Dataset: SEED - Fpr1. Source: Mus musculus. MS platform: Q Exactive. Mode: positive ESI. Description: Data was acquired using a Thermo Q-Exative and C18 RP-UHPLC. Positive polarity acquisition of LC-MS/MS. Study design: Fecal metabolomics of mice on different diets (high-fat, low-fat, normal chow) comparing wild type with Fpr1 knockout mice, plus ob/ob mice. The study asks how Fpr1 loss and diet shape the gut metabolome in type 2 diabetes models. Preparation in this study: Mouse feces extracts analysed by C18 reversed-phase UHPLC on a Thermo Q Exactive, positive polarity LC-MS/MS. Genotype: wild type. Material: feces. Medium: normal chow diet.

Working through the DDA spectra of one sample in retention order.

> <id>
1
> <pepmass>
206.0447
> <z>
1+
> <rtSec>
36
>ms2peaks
72.0811; 1
80.0496; 12
81.0336; 9 <C5H5O+>
84.0807; 3
99.0075; 3
108.0443; 100 <C6H6NO+>
109.0477; 4
120.0441; 1
128.9508; 2
130.0993; 1
132.0435; 2
134.0598; 2
136.0387; 1
146.0596; 1
160.0394; 11 <C9H6NO2+>
163.9404; 4
178.0498; 20 <C9H8NO3+>
181.9509; 2
188.0344; 1
188.0703; 2
206.0447; 3 <C10H8NO4+ (precursor)>
END
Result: The ion is C10H8NO4+. Estimated probability 0.99.

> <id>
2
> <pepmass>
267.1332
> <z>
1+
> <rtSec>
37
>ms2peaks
55.0547; 3 <C4H7+>
70.0653; 18 <C4H8N+>
84.0807; 18 <C5H10N+>
87.0440; 4 <C4H7O2+>
88.0392; 4 <C3H6NO2+>
90.0550; 4 <C3H8NO2+>
95.0853; 5 <C7H11+>
96.0444; 21 <C5H6NO+>
101.0597; 6 <C5H9O2+>
107.0493; 6 <C7H7O+>
110.0712; 6
112.0758; 6 <C6H10NO+>
114.0667; 3
115.0363; 7
116.0698; 5 <C5H10NO2+>
116.1225; 4
123.0441; 41 <C7H7O2+>
136.0618; 14
153.0659; 3 <C7H9N2O2+>
162.0907; 4 <C10H12NO+>
165.0551; 26 <C9H9O3+>
181.0965; 4 <C9H13N2O2+>
182.0965; 4
182.1277; 4
192.0645; 3
206.1176; 32 <C12H16NO2+>
216.8914; 5
221.1255; 3
222.0759; 4 <C11H12NO4+>
222.1125; 17 <C12H16NO3+>
223.1083; 3 <C11H15N2O3+>
236.0644; 4
249.1254; 5
250.0711; 6
250.1073; 11 <C13H16NO4+>
267.1337; 100 <C13H19N2O4+ (precursor)>
END
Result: Likely formula C13H18N2O4 ([M+H]+, ion C13H19N2O4+). Estimated probability 0.74.

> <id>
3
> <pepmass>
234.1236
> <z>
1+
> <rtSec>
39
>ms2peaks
55.0545; 1
56.0499; 2 <C3H6N+>
57.0702; 1
58.0656; 2 <C3H8N+>
70.0654; 7 <C4H8N+>
74.0603; 38 <C3H8NO+>
75.0635; 2
84.0809; 6 <C5H10N+>
84.9597; 2
85.0763; 1
86.0966; 15 <C5H12N+>
87.0997; 2
97.0759; 4 <C5H9N2+>
99.0801; 2 <C6H11O+>
101.0704; 1
113.9636; 1
125.0229; 1
131.9740; 1
132.1019; 8
133.0648; 1
134.0598; 1
145.0646; 1
150.0553; 5 <C8H8NO2+>
163.0618; 2
176.0706; 2 <C10H10NO2+>
187.1435; 2
188.0930; 10
188.1284; 2
188.9254; 1
190.1089; 2
193.9305; 1
210.9503; 6
211.9413; 2
217.0979; 7 <C12H13N2O2+>
228.9612; 1
234.1234; 100 <C12H16N3O2+ (precursor)>
END
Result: Best ion formula, uncertain: C12H16N3O2+. Estimated probability 0.50.

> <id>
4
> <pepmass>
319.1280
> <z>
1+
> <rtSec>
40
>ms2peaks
70.0656; 8 <C4H8N+>
72.0812; 3
84.0446; 2
84.0809; 15 <C5H10N+>
86.0964; 5 <C5H12N+>
93.0221; 2
96.0711; 2
116.0707; 9 <C5H10NO2+>
128.0527; 2
134.0963; 2
197.1279; 3
211.0868; 84 <C13H11N2O+>
212.0904; 4
223.0864; 9 <C14H11N2O+>
241.0971; 5 <C14H13N2O2+>
301.1177; 100 <C16H17N2O4+>
302.1208; 12
319.1288; 77 <C16H19N2O5+ (precursor)>
END
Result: Likely formula C16H18N2O5 ([M+H]+, ion C16H19N2O5+). Estimated probability 0.80.
Ranked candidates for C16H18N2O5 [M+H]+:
  0.11 1-(9H-pyrido[3,4-b]indol-1-yl)pentane-1,2,3,4,5-pentol, OCC(O)C(O)C(O)C(O)c1nccc2c1[nH]c1ccccc12 (in silico)
  0.06 OCc1cc2c([nH]c3ccccc32)c(C(O)C(O)C(O)CO)n1
  0.04 1-(1H-perimidin-2-yl)pentane-1,2,3,4,5-pentol, OCC(O)C(O)C(O)C(O)C1=Nc2cccc3cccc(c23)N1
  0.79 not listed

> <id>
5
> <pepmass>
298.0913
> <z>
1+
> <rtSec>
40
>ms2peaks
70.0654; 4 <C4H8N+>
84.0809; 11 <C5H10N+>
86.0966; 6 <C5H12N+>
122.0711; 2
126.0548; 5 <C6H8NO2+>
130.0862; 4 <C6H12NO2+>
145.0644; 2
161.0599; 1
178.0860; 1
190.0508; 1
191.0336; 4 <C10H7O4+>
192.0290; 57 <C9H6NO4+>
192.1015; 9 <C11H14NO2+>
193.0332; 4
194.0811; 5 <C10H12NO3+>
200.0705; 2
205.0493; 4 <C11H9O4+>
210.1126; 1
216.0663; 6 <C12H10NO3+>
217.0494; 2
218.0448; 15 <C11H8NO4+>
221.0919; 4
222.0760; 8 <C11H12NO4+>
232.0606; 21 <C12H10NO4+>
233.0642; 2
234.0399; 3 <C11H8NO5+>
239.1030; 3
244.0601; 22 <C13H10NO4+>
246.0762; 4
255.1342; 1
262.0706; 53 <C13H12NO5+>
263.0737; 4
264.0859; 7
279.1348; 1
280.0811; 10 <C13H14NO6+>
298.0915; 100 <C13H16NO7+ (precursor)>
END
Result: Likely formula C13H15NO7 ([M+H]+, ion C13H16NO7+). Estimated probability 0.87.

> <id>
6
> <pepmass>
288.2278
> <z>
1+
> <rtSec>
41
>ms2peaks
55.9852; 2
69.0339; 2
70.0654; 5 <C4H8N+>
72.0812; 7 <C4H10N+>
81.0696; 2
82.0120; 2
84.0807; 14 <C5H10N+>
86.0965; 26 <C5H12N+>
90.9765; 5
98.0963; 27 <C6H12N+>
101.0595; 2
105.0695; 10 <C8H9+>
116.0706; 3
116.1070; 100 <C6H14NO+>
128.0706; 4
128.1071; 36 <C7H14NO+>
129.1104; 3
133.1335; 57 <C6H17N2O+>
144.1019; 14 <C7H14NO2+>
147.1130; 2
156.1026; 2
158.0923; 10 <C6H12N3O2+>
188.1186; 4
211.8014; 2
237.9082; 8
243.8845; 2
270.2169; 9 <C14H28N3O2+>
288.2276; 61 <C14H30N3O3+ (precursor)>
END
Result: Likely formula C14H29N3O3 ([M+H]+, ion C14H30N3O3+). Class: Carboxylic acids and derivatives. Estimated probability 0.92.

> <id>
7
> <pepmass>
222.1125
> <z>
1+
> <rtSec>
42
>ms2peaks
55.0548; 4 <C4H7+>
56.9652; 3
58.0656; 24 <C3H8N+>
67.8923; 3
72.0812; 3
75.0004; 3
83.0492; 3
84.0443; 3
84.0808; 20 <C5H10N+>
101.0595; 4
107.0490; 13 <C7H7O+>
108.0445; 7 <C6H6NO+>
119.0491; 18 <C8H7O+>
120.0808; 3
133.0647; 5 <C9H9O+>
134.0601; 100 <C8H8NO+>
135.0436; 4
135.0640; 5
143.1255; 3
158.0965; 4 <C11H12N+>
162.0542; 12 <C9H8NO2+>
163.0387; 8 <C9H7O3+>
174.9855; 4
176.0712; 3
176.1069; 39 <C11H14NO+>
176.9804; 13
178.1220; 24 <C11H16NO+>
194.0800; 4
199.9968; 13
204.0772; 50 <C12H12O3+•>
206.1173; 4
222.1126; 65 <C12H16NO3+ (precursor)>
END
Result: Likely formula C12H15NO3 ([M+H]+, ion C12H16NO3+). Estimated probability 0.84.

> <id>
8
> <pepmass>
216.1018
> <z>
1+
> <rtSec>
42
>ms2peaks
70.0654; 3
84.0808; 2
86.0963; 2
91.0542; 2
93.0699; 4 <C7H9+>
96.0444; 26 <C5H6NO+>
104.0342; 2
114.0661; 2
121.0648; 100 <C8H9O+>
122.0681; 4
155.0706; 2
170.0808; 3
198.0761; 5
216.1022; 16 <C13H14NO2+ (precursor)>
END
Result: Likely formula C13H13NO2 ([M+H]+, ion C13H14NO2+). Estimated probability 0.78.
Ranked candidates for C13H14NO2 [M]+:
  0.19 Oc1ccc(CC[n+]2cccc(O)c2)cc1 (in silico)
  0.81 not listed
